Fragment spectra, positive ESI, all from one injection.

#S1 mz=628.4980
{415.253, 0.29} (C18H39O10+);{371.226, 0.03};{327.201, 0.03};{283.174, 0.02};{221.138, 0.05} (C10H21O5+);{177.112, 0.22};{133.086, 0.63};{131.070, 0.02};{89.060, 1.00} (C4H9O2+);{87.044, 0.07} (C4H7O2+)
What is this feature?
Likely formula C32H66O10 ([M+NH4]+, ion C32H70NO10+). Likely class: Organooxygen compounds. Confidence 0.94. Retention time: 185 s.
Possible structures for C32H66O10 [M+NH4]+ (probability): CCCCCCCCCCCCCCOCCOCCOCCOCCOCCOCCOCCOCCOCCO, p=0.50 | other, p=0.50

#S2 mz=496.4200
{283.174, 0.75} (C12H27O7+);{239.148, 0.04};{195.122, 0.04};{184.073, 0.03};{177.112, 0.18};{133.086, 0.50};{104.107, 0.03};{89.060, 1.00};{87.044, 0.02};{71.086, 0.02};{57.071, 0.03}
Which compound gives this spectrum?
Likely formula C26H54O7 ([M+NH4]+, ion C26H58NO7+). Likely class: Organooxygen compounds. Confidence 0.92. Retention time: 187 s.
Possible structures for C26H54O7 [M+NH4]+ (probability): 3,6,9,12,15,18-Hexaoxadotriacontan-1-ol, CCCCCCCCCCCCCCOCCOCCOCCOCCOCCOCCO, p=0.30 | CCCCCCCCCCCCC(C)OCCOCCOCCOCCOCCOCCO (in silico), p=0.07 | other, p=0.63

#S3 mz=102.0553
{102.055, 0.24} (C4H8NO2+ (precursor));{85.029, 1.00} (C4H5O2+ (NH3 lost));{84.081, 0.04};{84.045, 0.18} (C4H6NO+ (H2O lost));{74.061, 0.06} (C3H8NO+ (CO lost));{74.024, 0.05} (C2H4NO2+ (C2H4 lost));{72.081, 0.04};{71.074, 0.02};{60.045, 0.11} (C2H6NO+ (C2H2O lost));{58.066, 0.05} (C3H8N+ (CO2 lost));{57.071, 0.09};{57.034, 0.13} (C3H5O+ (CH3NO lost));{56.966, 0.04};{56.050, 0.15} (C3H6N+ (CH2O2 lost))
Which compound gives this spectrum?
Ion formula C4H8NO2+; adduct and structure open. Confidence 1.00. Retention time: 124 s.

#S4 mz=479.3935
{283.174, 0.29} (C12H27O7+ (C14H28 lost));{239.148, 0.03};{195.123, 0.04};{177.112, 0.16};{133.086, 0.52};{89.060, 1.00};{87.044, 0.02};{57.071, 0.02}
Identity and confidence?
Likely formula C26H54O7 ([M+H]+, ion C26H55O7+). Likely class: Organooxygen compounds. Confidence 0.98. Retention time: 186 s.
Possible structures for C26H54O7 [M+H]+ (probability): 3,6,9,12,15,18-Hexaoxadotriacontan-1-ol, CCCCCCCCCCCCCCOCCOCCOCCOCCOCCOCCO, p=0.29 | CCCCCCCCCCCCC(C)OCCOCCOCCOCCOCCOCCO (in silico), p=0.05 | other, p=0.66

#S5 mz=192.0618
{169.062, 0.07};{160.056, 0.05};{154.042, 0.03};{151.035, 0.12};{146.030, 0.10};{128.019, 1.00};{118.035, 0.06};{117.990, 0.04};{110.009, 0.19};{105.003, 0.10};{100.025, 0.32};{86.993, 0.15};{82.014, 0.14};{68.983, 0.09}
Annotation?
Unknown. Retention time: 143 s.

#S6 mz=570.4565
{371.227, 0.49} (C16H35O9+ (C13H29N lost));{327.201, 0.04} (C14H31O8+);{283.174, 0.04} (C12H27O7+);{221.138, 0.05} (C10H21O5+);{177.112, 0.23};{133.086, 0.60};{89.060, 1.00} (C4H9O2+);{87.044, 0.05} (C4H7O2+);{57.071, 0.02}
What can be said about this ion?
Likely formula C29H60O9 ([M+NH4]+, ion C29H64NO9+). Likely class: Organooxygen compounds. Confidence 0.96. Retention time: 182 s.
Possible structures for C29H60O9 [M+NH4]+ (probability): CCCCCCCCCCCC(C)OCCOCCOCCOCCOCCOCCOCCOCCO, p=0.26 | CCCCCCCCCCCCCOCCOCCOCCOCCOCCOCCOCCOCCO, p=0.14 | CCCCCCCCCCC(CC)OCCOCCOCCOCCOCCOCCOCCOCCO (in silico), p=0.04 | CCCCCCC(CCCCCC)OCCOCCOCCOCCOCCOCCOCCOCCO (in silico), p=0.03 | other, p=0.53

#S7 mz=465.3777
{283.174, 0.30} (C12H27O7+ (C13H26 lost));{239.148, 0.04};{195.123, 0.04} (C8H19O5+);{177.112, 0.15};{133.086, 0.52};{89.060, 1.00};{87.044, 0.02};{57.071, 0.02}
Which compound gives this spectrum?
Likely formula C25H52O7 ([M+H]+, ion C25H53O7+). Likely class: Organooxygen compounds. Confidence 0.99. Retention time: 182 s.
Possible structures for C25H52O7 [M+H]+ (probability): CCCCCCCCCCCCCOCCOCCOCCOCCOCCOCCO, p=0.18 | CCCCCCCCCCCC(C)OCCOCCOCCOCCOCCOCCO (in silico), p=0.09 | other, p=0.73

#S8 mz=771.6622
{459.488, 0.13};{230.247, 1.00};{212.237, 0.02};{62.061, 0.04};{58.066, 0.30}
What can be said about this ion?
Unknown. Retention time: 173 s.

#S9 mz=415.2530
{415.253, 0.02} (C18H39O10+ (precursor));{221.138, 0.02} (C10H21O5+ (C8H18O5 lost));{177.112, 0.14};{133.086, 0.55};{89.060, 1.00} (C4H9O2+);{87.044, 0.06} (C4H7O2+)
Annotation?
[M+H]+ of C18H38O10. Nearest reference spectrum Nonaethylene glycol, OCCOCCOCCOCCOCCOCCOCCOCCOCCO; the fit is partial, so an isomer is as likely. Retention time: 178 s.

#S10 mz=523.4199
{327.201, 0.16} (C14H31O8+ (C14H28 lost));{283.174, 0.03};{239.148, 0.03};{177.112, 0.14};{133.086, 0.54};{89.060, 1.00};{87.044, 0.03};{57.071, 0.02}
Annotation?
Likely formula C28H58O8 ([M+H]+, ion C28H59O8+). Confidence 0.96. Retention time: 185 s.
Possible structures for C28H58O8 [M+H]+ (probability): CCCCCCCCCCCCCCOCCOCCOCCOCCOCCOCCOCCO, p=0.40 | CCCCCCCCCCCCC(C)OCCOCCOCCOCCOCCOCCOCCO (in silico), p=0.04 | other, p=0.56

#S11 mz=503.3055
{221.138, 0.02} (C10H21O5+ (*CCOCCOCCOCCOCCO));{177.112, 0.14};{133.086, 0.57};{131.070, 0.03} (C6H11O3+);{89.060, 1.00} (C4H9O2+ (*CCOCCO));{87.044, 0.10} (C4H7O2+)
What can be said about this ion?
Level 2: undecaethylene glycol | C22H46O12 | [M+H]+ | C(COCCO)OCCOCCOCCOCCOCCOCCOCCOCCOCCO. Retention time: 180 s.

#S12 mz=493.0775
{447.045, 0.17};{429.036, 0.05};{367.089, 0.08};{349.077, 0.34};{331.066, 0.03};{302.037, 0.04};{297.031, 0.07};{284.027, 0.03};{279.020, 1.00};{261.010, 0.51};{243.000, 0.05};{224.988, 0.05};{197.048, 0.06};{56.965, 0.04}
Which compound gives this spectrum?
Unknown. Retention time: 124 s.

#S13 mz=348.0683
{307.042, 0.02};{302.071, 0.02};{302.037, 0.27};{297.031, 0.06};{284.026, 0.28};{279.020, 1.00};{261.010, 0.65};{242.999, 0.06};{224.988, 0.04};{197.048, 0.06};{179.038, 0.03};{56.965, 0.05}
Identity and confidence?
No confident match or formula. Retention time: 142 s.

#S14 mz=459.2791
{459.278, 0.02} (C20H43O11+ (precursor));{230.247, 0.26};{221.138, 0.02};{177.112, 0.16};{133.086, 0.60};{131.070, 0.02};{89.060, 1.00} (C4H9O2+);{87.044, 0.08} (C4H7O2+);{58.066, 0.09}
What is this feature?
Ion formula C20H43O11+; adduct and structure open. May be an in-source fragment. Confidence 0.98. Retention time: 181 s.

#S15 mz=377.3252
{195.122, 0.79} (C8H19O5+ (C13H26 lost));{177.112, 0.08};{151.096, 0.08} (C6H15O4+);{133.086, 0.43};{107.070, 0.07} (C4H11O3+);{89.060, 1.00};{71.086, 0.03};{57.071, 0.04}
What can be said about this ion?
Likely formula C21H44O5 ([M+H]+, ion C21H45O5+). Likely class: Organooxygen compounds. Confidence 0.98. Retention time: 183 s.
Possible structures for C21H44O5 [M+H]+ (probability): 2-[2-[2-(2-tridecoxyethoxy)ethoxy]ethoxy]ethanol, CCCCCCCCCCCCCOCCOCCOCCOCCO, p=0.46 | 2-[2-[2-[2-(11-methyldodecoxy)ethoxy]ethoxy]ethoxy]ethanol, CC(C)CCCCCCCCCCOCCOCCOCCOCCO, p=0.03 | other, p=0.51

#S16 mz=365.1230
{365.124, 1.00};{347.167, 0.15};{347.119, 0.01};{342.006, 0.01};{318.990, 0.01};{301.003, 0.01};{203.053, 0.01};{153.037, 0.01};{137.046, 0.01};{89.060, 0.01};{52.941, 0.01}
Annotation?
Unassigned. Retention time: 123 s.

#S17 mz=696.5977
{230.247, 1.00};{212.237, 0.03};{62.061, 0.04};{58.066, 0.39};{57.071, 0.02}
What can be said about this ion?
No annotation. Retention time: 172 s.

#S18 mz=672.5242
{459.279, 0.22} (C20H43O11+);{415.253, 0.03};{371.228, 0.02};{221.138, 0.05} (C10H21O5+);{177.112, 0.23};{133.086, 0.61};{131.070, 0.03};{89.060, 1.00} (C4H9O2+);{87.044, 0.08} (C4H7O2+);{73.065, 0.02}
What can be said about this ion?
Likely formula C34H70O11 ([M+NH4]+, ion C34H74NO11+). Likely class: Organooxygen compounds. Confidence 0.93. Retention time: 185 s.
Possible structures for C34H70O11 [M+NH4]+ (probability): CCCCCCCCCCCCCCOCCOCCOCCOCCOCCOCCOCCOCCOCCOCCO, p=0.28 | CCCCCCCCCCCCC(C)OCCOCCOCCOCCOCCOCCOCCOCCOCCOCCO (in silico), p=0.05 | other, p=0.67

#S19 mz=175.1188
{175.119, 0.50} (C6H15N4O2+ (precursor));{158.092, 0.12} (C6H12N3O2+ (NH3 lost));{157.108, 0.02};{130.097, 0.16} (C5H12N3O+ (CH3NO lost));{116.071, 0.38} (C5H10NO2+ (*CCCC(N)C(=O)O));{112.087, 0.05} (C5H10N3+ (CH5NO2 lost));{72.081, 0.05} (C4H10N+ (C2H5N3O2 lost));{70.066, 1.00} (C4H8N+ (C2H7N3O2 lost));{60.056, 0.43}
Best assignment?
[M+H]+, C6H14N4O2, C(CCNC(=N)N)C(N)C(=O)O, Arginine [level 2]. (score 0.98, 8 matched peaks). Retention time: 138 s.

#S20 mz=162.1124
{162.112, 1.00} (C7H16NO3+ (precursor));{103.039, 0.37} (C4H7O3+ (C3H9N lost));{102.092, 0.13} (C5H12NO+ (C2H4O2 lost));{85.029, 0.14} (C4H5O2+ (C3H11NO lost));{60.081, 0.29} (C3H10N+ (C4H6O3 lost));{58.066, 0.01};{57.034, 0.01}
Which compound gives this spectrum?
Ion formula C7H16NO3+; adduct and structure open. Confidence 1.00. Retention time: 123 s.

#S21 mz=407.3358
{239.149, 0.47} (C10H23O6+ (C12H24 lost));{195.123, 0.05} (C8H19O5+);{177.112, 0.09};{151.096, 0.06} (C6H15O4+);{133.086, 0.56};{130.086, 0.02};{89.060, 1.00};{71.086, 0.03} (C5H11+);{57.071, 0.04} (C4H9+)
Which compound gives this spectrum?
C22H46O6, seen as [M+H]+. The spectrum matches Laureth-5, CCCCCCCCCCCCOCCOCCOCCOCCOCCO (MSI level 2). The spectrum does not place double bonds or branches. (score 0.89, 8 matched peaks). Retention time: 179 s.

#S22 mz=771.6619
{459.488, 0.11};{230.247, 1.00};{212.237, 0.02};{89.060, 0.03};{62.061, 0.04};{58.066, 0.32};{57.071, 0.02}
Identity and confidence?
No annotation. Retention time: 162 s.

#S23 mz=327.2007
{327.200, 0.08} (C14H31O8+ (precursor));{303.994, 0.03};{183.011, 0.03};{177.112, 0.12};{133.086, 0.53};{89.060, 1.00} (C4H9O2+);{87.044, 0.03}
Identity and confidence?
Ion formula C14H31O8+; adduct and structure open. Likely class: Organooxygen compounds. May be an in-source fragment. Confidence 1.00. Retention time: 130 s.

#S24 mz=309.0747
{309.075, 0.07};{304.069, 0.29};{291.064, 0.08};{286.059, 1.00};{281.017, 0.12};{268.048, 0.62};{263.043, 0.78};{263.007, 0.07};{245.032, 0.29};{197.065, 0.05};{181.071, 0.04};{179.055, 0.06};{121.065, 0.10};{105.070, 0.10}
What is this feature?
Unknown. Retention time: 141 s.

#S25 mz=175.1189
{175.119, 0.49} (C6H15N4O2+ (precursor));{158.092, 0.11} (C6H12N3O2+ (NH3 lost));{157.109, 0.02};{130.097, 0.16} (C5H12N3O+ (CH3NO lost));{116.071, 0.38} (C5H10NO2+ (*CCCC(N)C(=O)O));{112.087, 0.05} (C5H10N3+ (CH5NO2 lost));{87.044, 0.07};{72.081, 0.06} (C4H10N+ (C2H5N3O2 lost));{70.066, 1.00} (C4H8N+ (C2H7N3O2 lost));{60.056, 0.42}
Which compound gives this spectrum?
[M+H]+ of Arginine (C6H14N4O2); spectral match. N=C(N)NCCCC(N)C(=O)O. Belongs to Organic acids and derivatives / Carboxylic acids and derivatives. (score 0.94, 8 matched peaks). Retention time: 148 s.

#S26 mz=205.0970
{188.070, 1.00} (C11H10NO2+ (NH3 lost));{170.060, 0.07} (C11H8NO+ (H2O + NH3 lost));{159.092, 0.10} (C10H11N2+ tryptophan immonium);{146.060, 0.94} (C9H8NO+ (C2H5NO lost));{144.081, 0.18} (C10H10N+ (CH3NO2 lost));{143.073, 0.04};{142.078, 0.05};{142.065, 0.04} (C10H8N+ (CH5NO2 lost));{132.081, 0.09} (C9H10N+ (*Cc1c[nH]c2ccccc12));{118.065, 0.35} (C8H8N+ (*c1c[nH]c2ccccc12));{117.070, 0.05} (C9H9+ (C2H4N2O2 lost));{91.055, 0.04} (C7H7+ (C4H6N2O2 lost));{85.029, 0.04};{73.029, 0.05}
Which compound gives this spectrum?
Tryptophan, C11H12N2O2, [M+H]+, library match (level 2). SMILES NC(Cc1c[nH]c2ccccc12)C(=O)O. Retention time: 124 s.

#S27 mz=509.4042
{327.201, 0.20} (C14H31O8+ (C13H26 lost));{283.174, 0.03};{239.148, 0.03};{221.138, 0.02};{177.112, 0.17};{133.086, 0.65};{89.060, 1.00};{87.044, 0.03}
Best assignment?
Likely formula C27H56O8 ([M+H]+, ion C27H57O8+). Likely class: Organooxygen compounds. Confidence 0.97. Retention time: 181 s.
Possible structures for C27H56O8 [M+H]+ (probability): CCCCCCCCCCCCCOCCOCCOCCOCCOCCOCCOCCO, p=0.17 | CCCCCCCCCCCC(C)OCCOCCOCCOCCOCCOCCOCCO (in silico), p=0.08 | CC(C)CCCCCCCCCCOCCOCCOCCOCCOCCOCCOCCO, p=0.04 | other, p=0.71

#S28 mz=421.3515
{239.148, 0.53} (C10H23O6+ (C13H26 lost));{195.122, 0.05} (C8H19O5+);{177.112, 0.09};{151.096, 0.05} (C6H15O4+);{133.086, 0.56};{89.060, 1.00};{57.071, 0.03}
What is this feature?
Likely formula C23H48O6 ([M+H]+, ion C23H49O6+). Likely class: Organooxygen compounds. Confidence 0.99. Retention time: 182 s.
Possible structures for C23H48O6 [M+H]+ (probability): 2-[2-[2-[2-(2-tridecoxyethoxy)ethoxy]ethoxy]ethoxy]ethanol, CCCCCCCCCCCCCOCCOCCOCCOCCOCCO, p=0.16 | CCCCCCCCCCCC(C)OCCOCCOCCOCCOCCO (in silico), p=0.08 | other, p=0.76

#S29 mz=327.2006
{327.200, 0.09} (C14H31O8+ (precursor));{283.174, 0.02};{239.149, 0.02};{177.112, 0.12};{133.086, 0.53};{89.060, 1.00} (C4H9O2+);{87.044, 0.03}
Identity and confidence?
Ion formula C14H31O8+; adduct and structure open. Likely class: Organooxygen compounds. Confidence 1.00. Retention time: 189 s.

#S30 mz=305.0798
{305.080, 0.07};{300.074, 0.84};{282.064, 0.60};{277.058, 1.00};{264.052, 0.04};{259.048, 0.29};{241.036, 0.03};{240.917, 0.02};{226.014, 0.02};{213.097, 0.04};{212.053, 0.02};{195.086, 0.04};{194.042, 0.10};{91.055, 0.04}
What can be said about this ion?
Unassigned. Retention time: 141 s.

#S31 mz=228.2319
{228.232, 1.00} (C14H30NO+ (precursor));{85.102, 0.02} (C6H13+ (C8H17NO lost));{74.061, 0.01};{71.086, 0.05} (C5H11+ (C9H19NO lost));{60.045, 0.28} (C2H6NO+ (C12H24 lost));{57.071, 0.11} (C4H9+ (C10H21NO lost))
What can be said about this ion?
Likely formula C14H29NO ([M+H]+, ion C14H30NO+). Confidence 0.93. Retention time: 123 s.
Possible structures for C14H29NO [M+H]+ (probability): N-dodecylacetamide, CCCCCCCCCCCCNC(C)=O, p=0.32 | other, p=0.68

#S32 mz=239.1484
{239.148, 0.12} (C10H23O6+ (precursor));{195.123, 0.03};{177.112, 0.04};{151.096, 0.03};{133.086, 0.42};{89.060, 1.00} (C4H9O2+ (C6H14O4 lost))
Identity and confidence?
Ion formula C10H23O6+; adduct and structure open. Confidence 1.00. Retention time: 179 s.

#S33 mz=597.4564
{415.253, 0.07} (C18H39O10+ (C13H26 lost));{221.138, 0.03};{177.112, 0.19};{133.086, 0.60};{131.070, 0.02};{89.060, 1.00} (C4H9O2+);{87.044, 0.06} (C4H7O2+)
Identity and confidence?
Likely formula C31H64O10 ([M+H]+, ion C31H65O10+). Confidence 0.92. Retention time: 180 s.
Possible structures for C31H64O10 [M+H]+ (probability): CCCCCCCCCCCCCOCCOCCOCCOCCOCCOCCOCCOCCOCCO, p=0.15 | other, p=0.85

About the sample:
Source: Mus musculus
Instrument: q-exactive plus
Sample: health: healthy control; treatment: uninfected control; material: left ventricle, inner wall
Study: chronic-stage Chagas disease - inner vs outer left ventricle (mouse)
